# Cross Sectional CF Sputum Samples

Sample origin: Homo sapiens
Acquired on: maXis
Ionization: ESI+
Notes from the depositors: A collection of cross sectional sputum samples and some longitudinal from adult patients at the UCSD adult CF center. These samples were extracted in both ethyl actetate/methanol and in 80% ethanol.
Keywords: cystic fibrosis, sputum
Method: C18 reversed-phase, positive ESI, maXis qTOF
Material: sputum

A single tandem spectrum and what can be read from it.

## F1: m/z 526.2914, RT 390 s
pic 481.2307 / 100 | pic 338.2752 / 41 | pic 361.2677 / 33 | pic 385.2746 / 33 "C25H37O3+" | pic 92.0596 / 31 | pic 337.2762 / 25 | pic 195.0024 / 22 | pic 483.2241 / 20 | pic 463.2130 / 19 | pic 79.0634 / 19 | pic 354.2809 / 19 "C24H36NO+" | pic 107.0889 / 18 | pic 334.1361 / 18 | pic 167.1137 / 17 | pic 199.0006 / 17 "C4H8O7P+" | pic 258.0018 / 16 | pic 173.0190 / 16 | pic 97.0682 / 16 | pic 191.1107 / 16 | pic 339.2706 / 16 | pic 461.2033 / 15 | pic 105.0712 / 15
Level 4: C27H45NO7P+.
